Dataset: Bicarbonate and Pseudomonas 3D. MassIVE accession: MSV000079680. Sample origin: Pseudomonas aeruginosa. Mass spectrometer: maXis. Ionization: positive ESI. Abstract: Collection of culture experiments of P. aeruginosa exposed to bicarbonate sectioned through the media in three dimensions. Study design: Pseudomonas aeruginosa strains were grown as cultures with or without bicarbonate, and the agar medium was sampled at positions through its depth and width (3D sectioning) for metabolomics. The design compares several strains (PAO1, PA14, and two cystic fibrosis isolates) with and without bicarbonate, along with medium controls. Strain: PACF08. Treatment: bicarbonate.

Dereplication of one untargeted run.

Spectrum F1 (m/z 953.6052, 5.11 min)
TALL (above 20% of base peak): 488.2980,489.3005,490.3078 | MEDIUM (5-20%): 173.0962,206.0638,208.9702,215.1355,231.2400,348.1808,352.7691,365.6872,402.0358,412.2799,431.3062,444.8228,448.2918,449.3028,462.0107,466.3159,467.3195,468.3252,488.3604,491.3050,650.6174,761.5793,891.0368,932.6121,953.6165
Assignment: The ion is C52H86N2NaO12+. Likely class: Steroids and steroid derivatives. Estimated probability 1.00.
Assigned peaks: 953.6165 = C52H86N2NaO12+ (precursor) | 467.3195 = C23H47O9+ | 448.2918 = C22H42NO8+ | 412.2799 = C24H39NNaO3+ | 348.1808 = C19H26NO5+ | 215.1355 = C8H20N2NaO3+ | 206.0638 = C5H13NNaO6+ | 173.0962 = C12H13O+

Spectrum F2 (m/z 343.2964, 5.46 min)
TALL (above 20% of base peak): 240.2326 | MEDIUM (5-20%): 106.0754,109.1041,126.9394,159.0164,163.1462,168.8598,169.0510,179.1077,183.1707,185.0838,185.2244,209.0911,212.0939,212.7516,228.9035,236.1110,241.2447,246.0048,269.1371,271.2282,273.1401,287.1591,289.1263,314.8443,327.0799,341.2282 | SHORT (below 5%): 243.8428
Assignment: The ion is C19H39N2O3+. Estimated probability 0.97.
Assigned peaks: 271.2282 = C16H31O3+ (C3H8N2 lost) | 240.2326 = C15H30NO+ (C4H9NO2 lost) | 179.1077 = C11H15O2+ (C8H24N2O lost)

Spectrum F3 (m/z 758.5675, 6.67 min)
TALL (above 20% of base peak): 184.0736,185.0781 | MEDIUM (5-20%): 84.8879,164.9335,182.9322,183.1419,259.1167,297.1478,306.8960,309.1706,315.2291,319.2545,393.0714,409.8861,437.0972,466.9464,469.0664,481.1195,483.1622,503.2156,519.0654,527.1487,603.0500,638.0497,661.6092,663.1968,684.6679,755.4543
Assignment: PC 34:2, C42H80NO8P, [M+H]+; phosphatidylcholine by its class-specific fragments.
Assigned peaks: 315.2291 = C21H31O2+ | 309.1706 = C17H25O5+ | 184.0736 = C5H15NO4P+ | 182.9322 = C2O8P+

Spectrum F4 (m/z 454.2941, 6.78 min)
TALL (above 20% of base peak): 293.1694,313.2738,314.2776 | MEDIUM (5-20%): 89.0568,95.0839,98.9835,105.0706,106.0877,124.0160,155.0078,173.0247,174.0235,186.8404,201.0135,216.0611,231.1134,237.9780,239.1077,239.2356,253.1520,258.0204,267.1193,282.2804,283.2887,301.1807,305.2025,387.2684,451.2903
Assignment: lysophosphatidylethanolamine; LPE 16:0; C21H44NO7P; [M+H]+.
Assigned peaks: 313.2738 = C19H37O3+ (C2H8NO4P lost) | 282.2804 = C18H36NO+ (C3H9O6P lost) | 239.2356 = C16H31O+ | 231.1134 = C11H20O3P+ | 124.0160 = C2H7NO3P+ | 105.0706 = C8H9+ | 98.9835 = H4O4P+

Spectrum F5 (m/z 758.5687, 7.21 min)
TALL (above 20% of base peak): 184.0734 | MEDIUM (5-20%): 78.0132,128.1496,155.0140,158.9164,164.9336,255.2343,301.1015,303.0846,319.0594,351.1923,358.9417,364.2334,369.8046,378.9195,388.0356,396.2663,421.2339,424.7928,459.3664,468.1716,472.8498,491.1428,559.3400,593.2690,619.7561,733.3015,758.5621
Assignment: Lipid: PC 34:2 (C42H80NO8P, [M+H]+). Sum composition; the individual chains are not resolved.
Assigned peaks: 758.5621 = C42H81NO8P+ (precursor) | 559.3400 = C29H52O8P+ (C13H29N lost) | 421.2339 = C20H38O7P+ | 184.0734 = C5H15NO4P+

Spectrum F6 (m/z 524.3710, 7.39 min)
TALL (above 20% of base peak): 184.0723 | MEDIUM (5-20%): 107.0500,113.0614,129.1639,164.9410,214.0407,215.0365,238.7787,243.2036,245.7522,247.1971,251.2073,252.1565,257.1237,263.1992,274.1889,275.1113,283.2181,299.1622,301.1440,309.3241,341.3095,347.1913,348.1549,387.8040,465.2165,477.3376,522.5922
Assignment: Level 3: LPC 18:0 | C26H54NO7P | [M+H]+.
Assigned peaks: 299.1622 = C12H28O6P+ | 263.1992 = C17H27O2+ | 184.0723 = C5H15NO4P+ | 129.1639 = C9H21+ | 107.0500 = C7H7O+

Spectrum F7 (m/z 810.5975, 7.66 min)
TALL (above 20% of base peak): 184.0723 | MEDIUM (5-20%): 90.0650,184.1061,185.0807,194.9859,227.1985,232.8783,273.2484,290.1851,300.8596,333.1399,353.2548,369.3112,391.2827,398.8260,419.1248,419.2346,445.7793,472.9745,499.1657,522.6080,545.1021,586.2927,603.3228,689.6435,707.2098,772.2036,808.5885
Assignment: [M+H]+ of PC 38:4, C46H84NO8P (rule-based lipid annotation).
Assigned peaks: 689.6435 = C45H85O4+ (CNO4P lost) | 391.2827 = C24H39O4+ | 290.1851 = C18H26O3+• | 227.1985 = C14H27O2+ | 185.0807 = C9H13O4+ | 184.0723 = C5H15NO4P+

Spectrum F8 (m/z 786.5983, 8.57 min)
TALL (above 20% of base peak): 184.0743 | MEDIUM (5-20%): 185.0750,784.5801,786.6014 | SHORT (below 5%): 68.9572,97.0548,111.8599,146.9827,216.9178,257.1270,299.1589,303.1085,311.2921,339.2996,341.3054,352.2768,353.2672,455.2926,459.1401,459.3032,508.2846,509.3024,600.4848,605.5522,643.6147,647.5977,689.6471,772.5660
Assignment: The ion is C44H85NO8P+. Likely class: Glycerophospholipids. Estimated probability 1.00.

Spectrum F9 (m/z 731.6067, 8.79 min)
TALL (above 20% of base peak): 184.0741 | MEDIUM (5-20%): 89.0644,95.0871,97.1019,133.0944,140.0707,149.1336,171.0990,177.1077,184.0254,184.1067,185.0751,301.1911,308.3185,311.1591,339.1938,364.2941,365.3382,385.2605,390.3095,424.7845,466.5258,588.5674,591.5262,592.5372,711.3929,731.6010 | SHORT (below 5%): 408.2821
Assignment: Fragments are those of a sphingomyelin. Mass fits SM 36:1;O2, C41H83N2O6P, as [M+H]+.
Assigned peaks: 731.6010 = C41H84N2O6P+ (precursor) | 592.5372 = C34H75NO4P+ (C7H9NO2 lost) | 588.5674 = C39H74NO2+ (C2H10NO4P lost) | 365.3382 = C24H45O2+ | 364.2941 = C19H43NO3P+ | 140.0707 = C7H10NO2+ | 97.1019 = C7H13+

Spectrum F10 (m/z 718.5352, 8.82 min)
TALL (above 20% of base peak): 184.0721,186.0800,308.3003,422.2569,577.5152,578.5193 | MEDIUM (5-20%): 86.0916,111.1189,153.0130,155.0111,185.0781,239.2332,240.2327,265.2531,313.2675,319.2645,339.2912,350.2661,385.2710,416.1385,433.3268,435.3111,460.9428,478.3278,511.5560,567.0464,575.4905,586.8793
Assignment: The ion is C39H77NO8P+. Likely class: Glycerophospholipids. Estimated probability 0.97.
Assigned peaks: 577.5152 = C37H69O4+ (C2H8NO4P lost) | 478.3278 = C24H49NO6P+ | 319.2645 = C21H35O2+ | 265.2531 = C18H33O+ | 240.2327 = C15H30NO+ | 184.0721 = C5H15NO4P+ | 155.0111 = C3H8O5P+

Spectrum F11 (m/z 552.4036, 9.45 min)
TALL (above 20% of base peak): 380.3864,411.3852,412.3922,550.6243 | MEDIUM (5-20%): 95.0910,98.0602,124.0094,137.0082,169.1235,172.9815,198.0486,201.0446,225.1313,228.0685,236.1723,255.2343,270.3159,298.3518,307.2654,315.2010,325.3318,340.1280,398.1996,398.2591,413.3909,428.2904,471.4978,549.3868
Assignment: Lipid: LPE 23:0 (C28H58NO7P, [M+H]+). The spectrum gives chain length, not branching or attachment site.
Assigned peaks: 411.3852 = C26H51O3+ (C2H8NO4P lost) | 380.3864 = C25H50NO+ (C3H9O6P lost) | 270.3159 = C18H40N+ | 98.0602 = C5H8NO+

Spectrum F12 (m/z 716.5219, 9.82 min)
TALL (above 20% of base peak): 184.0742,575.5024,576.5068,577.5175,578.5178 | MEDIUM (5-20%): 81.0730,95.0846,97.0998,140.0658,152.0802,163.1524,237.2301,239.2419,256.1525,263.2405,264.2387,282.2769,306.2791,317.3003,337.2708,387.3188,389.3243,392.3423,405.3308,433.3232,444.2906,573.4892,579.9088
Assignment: The ion is C39H75NO8P+. Likely class: Glycerophospholipids. Estimated probability 0.98.
Assigned peaks: 577.5175 = C37H69O4+ (C2H6NO4P lost) | 576.5068 = C33H71NO4P+ (C6H4O4 lost) | 575.5024 = C37H67O4+ (C2H8NO4P lost) | 573.4892 = C37H65O4+ (C2H10NO4P lost) | 389.3243 = C22H45O5+ | 337.2708 = C21H37O3+ | 306.2791 = C20H36NO+ | 282.2769 = C18H36NO+ | 256.1525 = C13H22NO4+ | 97.0998 = C7H13+ | 95.0846 = C7H11+

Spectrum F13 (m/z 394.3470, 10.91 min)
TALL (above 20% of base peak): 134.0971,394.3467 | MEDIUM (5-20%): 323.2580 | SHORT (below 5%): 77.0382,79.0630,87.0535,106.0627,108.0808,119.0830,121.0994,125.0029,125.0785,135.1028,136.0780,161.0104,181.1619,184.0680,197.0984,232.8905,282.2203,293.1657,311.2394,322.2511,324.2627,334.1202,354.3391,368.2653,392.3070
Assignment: Ion C28H44N+, likely [M+H]+ of C28H43N; structure open. Likely class: Benzene and substituted derivatives. Estimated probability 0.99.
Candidates for C28H43N [M+H]+, with the chance of each: DODPA, CC(C)(C)CC(C)(C)c1ccc(Nc2ccc(C(C)(C)CC(C)(C)C)cc2)cc1: 0.30 | CCC(C)CC(C)(C)c1ccc(Nc2ccc(C(C)(C)CC(C)(C)C)cc2)cc1: 0.05 | not listed: 0.65
Assigned peaks: 394.3467 = C28H44N+ (precursor) | 323.2580 = C23H33N+• | 322.2511 = C23H32N+ (C5H12 lost) | 282.2203 = C20H28N+ (C8H16 lost) | 134.0971 = C9H12N+ | 108.0808 = C7H10N+ | 77.0382 = C6H5+

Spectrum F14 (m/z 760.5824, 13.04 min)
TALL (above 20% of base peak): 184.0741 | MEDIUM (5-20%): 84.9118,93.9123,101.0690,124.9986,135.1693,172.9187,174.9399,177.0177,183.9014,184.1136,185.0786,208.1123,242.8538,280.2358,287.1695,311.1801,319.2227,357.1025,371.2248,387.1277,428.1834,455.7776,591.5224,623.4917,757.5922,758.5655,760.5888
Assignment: PC 34:1, C42H82NO8P, [M+H]+; phosphatidylcholine by its class-specific fragments. Sum composition; the individual chains are not resolved.
Assigned peaks: 760.5888 = C42H83NO8P+ (precursor) | 311.1801 = C24H23+ | 208.1123 = C15H14N+ | 177.0177 = C9H5O4+ | 124.9986 = C2H6O4P+
